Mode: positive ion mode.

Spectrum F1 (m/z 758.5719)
184.073:100[C5H15NO4P+] 185.074:9 756.560:5 758.570:15[C42H81NO8P+ precursor]
-> Ion C42H81NO8P+, likely [M+H]+ of C42H80NO8P; structure open. Likely class: Glycerophospholipids. (p = 0.98). Observed at 9.4 min.

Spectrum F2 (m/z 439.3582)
95.087:5[C7H11+] 109.102:5[C8H13+] 121.100:4 123.116:3[C9H15+] 133.104:3 135.119:4 137.131:4 147.117:6[C11H15+] 149.096:9[C10H13O+] 149.130:3 163.111:3[C11H15O+] 175.108:2 175.149:2[C13H19+] 177.125:2 189.163:3[C14H21+] 191.144:2[C13H19O+] 191.180:3[C14H23+] 205.159:2[C14H21O+] 207.173:3[C14H23O+] 233.154:5[C15H21O2+] 233.188:5[C16H25O+] 283.209:2 287.238:10[C20H31O+] 288.242:2 301.217:4[C20H29O2+] 325.255:4 421.349:3 439.357:100[C30H47O2+ precursor]
-> Ion C30H47O2+, likely [M+H]+ of C30H46O2; structure open. Likely class: Prenol lipids. (p = 0.94). Observed at 9.6 min.
Structure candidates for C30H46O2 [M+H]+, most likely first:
0.06 Olean-12-ene-3,11-dione, CC1(C)CCC2(C)CCC3(C)C(=CC(=O)C4C5(C)CCC(=O)C(C)(C)C5CCC43C)C2C1
0.05 CC1CCC2(C)CCC3(C)C(=CC(=O)C4C5(C)CCC(=O)C(C)(C)C5CCC43C)C2C1C
0.89 something else

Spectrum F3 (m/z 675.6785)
97.100:3 100.075:3 109.101:3 111.116:4[C8H15+] 114.090:3 125.095:4 125.133:3 128.106:4 135.118:4 142.122:5[C8H16NO+] 149.131:6[C11H17+] 156.140:3 163.147:5 170.152:4 198.185:3 212.200:4 219.211:4 240.238:4 254.248:3 268.264:4 303.305:11[C22H39+] 321.316:20[C22H41O+] 322.320:6 338.343:100[C22H44NO+] 339.348:23 340.348:4 537.492:8 538.492:3
-> Ion formula C44H87N2O2+; adduct and structure open. (p = 0.99). Observed at 9.7 min.

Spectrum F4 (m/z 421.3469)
95.085:7[C7H11+] 107.086:4[C8H11+] 119.085:10[C9H11+] 121.100:13[C9H13+] 123.114:5 131.085:4[C10H11+] 133.099:13 145.102:6[C11H13+] 147.116:13[C11H15+] 149.023:16 149.092:8 157.102:5[C12H13+] 159.118:18[C12H15+] 161.095:4[C11H13O+] 161.133:9[C12H17+] 171.119:5 173.133:41[C13H17+] 174.138:16 175.112:6[C12H15O+] 175.149:31[C13H19+] 187.151:4 191.177:9 199.147:8[C15H19+] 202.137:6 217.159:100[C15H21O+] 218.163:16 403.337:5[C30H43+ (H2O lost)] 421.348:8[C30H45O+ precursor]
-> Ion formula C30H45O+; adduct and structure open. (p = 0.98). Observed at 10.0 min.

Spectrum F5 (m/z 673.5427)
123.116:3 125.096:6[C8H13O+] 147.112:4 149.134:4 189.113:4 201.168:4 215.181:6[C16H23+] 227.141:5 227.185:4 245.152:15[C16H21O2+] 247.244:5 265.257:5 283.267:3 309.258:47[C23H33+] 310.260:12 319.242:5[C24H31+] 337.254:25[C24H33O+] 338.258:11 341.306:3 355.264:100[C24H35O2+] 356.268:27 357.275:12 373.275:6[C24H37O3+] 483.403:4 537.493:4
-> Ion C42H73O6+, likely [M+H]+ of C42H72O6; structure open. Likely class: Steroids and steroid derivatives. (p = 0.95). Observed at 10.0 min.
Structure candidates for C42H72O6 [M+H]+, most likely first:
0.09 CCCCCCC(O)CCCCCCCCCCC(=O)OC1CCC2(C)C(CCC3C2CC(=O)C2(C)C(C(C)CCC(=O)O)CCC32)C1 (in silico)
0.07 CCCCCCCCC=CCCCCCCCC(=O)OC1CCC2(C)C(C1)CC(O)C1C2CC(O)C2(C)C(C(C)CCC(=O)O)CCC12
0.84 something else

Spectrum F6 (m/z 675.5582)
135.117:4[C10H15+] 147.116:4 149.133:5[C11H17+] 161.132:4 163.148:5[C12H19+] 193.122:3 215.179:3 221.154:5[C14H21O2+] 247.169:5[C16H23O2+] 247.244:4 261.186:7[C17H25O2+] 265.253:6[C18H33O+] 275.199:5[C18H27O2+] 283.262:6[C18H35O2+] 311.276:7 321.257:5[C24H33+] 339.268:12[C24H35O+] 357.280:100[C24H37O2+] 358.283:28
-> Ion formula C42H75O6+; adduct and structure open. (p = 0.90). Observed at 10.3 min.

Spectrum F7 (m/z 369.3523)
81.071:12 91.054:12[C7H7+] 95.086:22[C7H11+] 105.071:27[C8H9+] 107.086:23[C8H11+] 109.102:38[C8H13+] 111.118:11[C8H15+] 119.086:35[C9H11+] 121.102:23[C9H13+] 123.116:17[C9H15+] 133.100:34 135.116:37[C10H15+] 137.133:12[C10H17+] 145.101:13[C11H13+] 147.116:100[C11H15+] 149.133:22[C11H17+] 159.117:12[C12H15+] 161.133:58[C12H17+] 163.146:11 175.147:27[C13H19+] 187.147:10[C14H19+] 189.164:10[C14H21+] 201.166:14 203.179:13[C15H23+] 215.178:15 259.242:11[C19H31+] 285.005:13 369.352:39[C27H45+ precursor]
-> Ion formula C27H45+; adduct and structure open. Likely class: Steroids and steroid derivatives. (p = 1.00). Observed at 10.9 min.

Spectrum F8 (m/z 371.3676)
81.070:32[C6H9+] 83.086:12[C6H11+] 93.068:17 95.086:86[C7H11+] 96.090:10 107.085:47[C8H11+] 109.101:82[C8H13+] 121.101:50[C9H13+] 123.118:51 133.102:30 135.118:100[C10H15+] 137.133:40[C10H17+] 147.117:46[C11H15+] 149.133:98[C11H17+] 151.147:17[C11H19+] 161.131:32[C12H17+] 163.147:52[C12H19+] 175.150:21 177.166:28 189.165:24[C14H21+] 191.178:16 203.180:14[C15H23+] 205.195:10[C15H25+] 217.196:19[C16H25+] 285.009:17 299.065:10 369.356:15 371.366:27[C27H47+ precursor]
-> Ion formula C27H47+; adduct and structure open. (p = 1.00). Observed at 11.0 min.

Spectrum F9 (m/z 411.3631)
81.070:8 95.085:11[C7H11+] 97.065:7[C6H9O+] 97.101:4 107.084:6[C8H11+] 109.101:9[C8H13+] 111.117:6 121.102:5[C9H13+] 123.116:5[C9H15+] 131.087:4 133.101:4[C10H13+] 135.117:19[C10H15+] 137.131:4[C10H17+] 145.100:5[C11H13+] 147.080:5[C10H11O+] 149.098:7 149.132:12[C11H17+] 159.117:4[C12H15+] 161.096:18[C11H13O+] 161.131:4 163.110:10[C11H15O+] 163.148:13[C12H19+] 175.112:25[C12H15O+] 177.165:10 189.129:7[C13H17O+] 191.178:4[C14H23+] 275.274:19[C20H35+] 411.363:100[C29H47O+ precursor]
-> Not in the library, but it fragments like a known compound (CC(C)CCCC(C)C1CCC2C3=CC=C4CC(=O)CCC4(C)C3CCC21C) offset by +28.0313 = +C2H4. So [M+H]+ of C29H46O. Treat the relationship as a lead only. Observed at 11.0 min.

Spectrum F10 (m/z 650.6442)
227.200:11[C14H27O2+] 252.269:13[C17H34N+] 264.268:100[C18H34N+] 265.270:9 282.280:21[C18H36NO+] 632.635:9[C42H82NO2+ (H2O lost)] 634.641:5
-> [M+H]+ of Cer 18:1;O2/24:0, C42H83NO3 (rule-based lipid annotation). Double-bond positions are not determined. Observed at 11.0 min.

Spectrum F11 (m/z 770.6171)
135.118:3 245.229:4 250.257:8 262.253:100[C18H32N+] 263.256:22 264.259:4 280.263:18[C18H34NO+] 328.322:9[C20H42NO2+] 560.544:8 561.544:3 572.542:27[C38H70NO2+] 573.545:13 574.559:9[C38H72NO2+] 590.552:17[C38H72NO3+] 591.558:8 752.606:11[C44H82NO8+ (H2O lost)] 753.606:8
-> [M+H]+ of HexCer 38:2;O3, C44H83NO9. (p = 0.99). Observed at 11.0 min.

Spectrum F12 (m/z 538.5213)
252.270:13 264.269:100[C18H34N+] 265.272:21 282.279:24[C18H36NO+] 283.282:4 520.513:4
-> [M+H]+ of Cer 18:1;O2/16:0, C34H67NO3 (rule-based lipid annotation). Observed at 11.3 min.

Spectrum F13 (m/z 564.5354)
252.269:13[C17H34N+] 264.269:100[C18H34N+] 265.273:19 282.279:26[C18H36NO+] 283.284:6 310.312:10[C20H40NO+] 327.338:4
-> Level 3: Cer 18:1;O2/18:1 | C36H69NO3 | [M+H]+. Observed at 11.4 min.

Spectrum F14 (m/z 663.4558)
383.143:7 439.205:31[C26H32O4P+] 440.208:9 495.268:100[C30H40O4P+] 496.271:32 497.275:5 551.330:63[C34H48O4P+] 552.333:26 553.340:4[C34H50O4P+] 607.393:37[C38H56O4P+ (C4H8 lost)] 608.396:14 609.398:3 663.456:12[C42H64O4P+ precursor]
-> Tris(2,4-di-tert-butylphenyl)phosphate, C42H63O4P, [M+H]+, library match (level 2). SMILES CC(C)(C)c1ccc(OP(=O)(Oc2ccc(C(C)(C)C)cc2C(C)(C)C)Oc2ccc(C(C)(C)C)cc2C(C)(C)C)c(C(C)(C)C)c1. Belongs to Organic phosphoric acids and derivatives. Observed at 11.7 min.

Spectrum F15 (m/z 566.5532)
236.236:4 252.269:17[C17H34N+] 253.271:3 264.269:100[C18H34N+] 265.272:20 281.298:3 282.280:23[C18H36NO+] 283.283:7 310.312:6 311.312:4 548.542:3
-> Head-group and chain ions give ceramide: Cer 18:1;O2/18:0, C36H71NO3, [M+H]+. Double-bond positions are not determined. Observed at 12.0 min.

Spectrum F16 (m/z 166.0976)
79.055:4[C6H7+ (C2H5N3O lost)] 83.061:14[C4H7N2+ (C4H5NO lost)] 107.061:9[C6H7N2+ (C2H5NO lost)] 122.072:5[C6H8N3+ (C2H4O lost)] 123.060:4 123.088:11 124.086:100[C6H10N3+ (C2H2O lost)] 125.088:16 136.098:4 147.090:5 148.085:17 149.075:5 166.095:5
-> Ion C8H12N3O+, likely [M+H]+ of C8H11N3O; structure open. (p = 0.97). Observed at 13.1 min.

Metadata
Sample origin: Homo sapiens
Acquired on: maXis
Study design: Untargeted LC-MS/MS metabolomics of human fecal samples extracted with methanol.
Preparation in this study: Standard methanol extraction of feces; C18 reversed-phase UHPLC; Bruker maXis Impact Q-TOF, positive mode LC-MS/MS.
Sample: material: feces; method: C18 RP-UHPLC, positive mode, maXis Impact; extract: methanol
Dataset: DDW fecal samples
MassIVE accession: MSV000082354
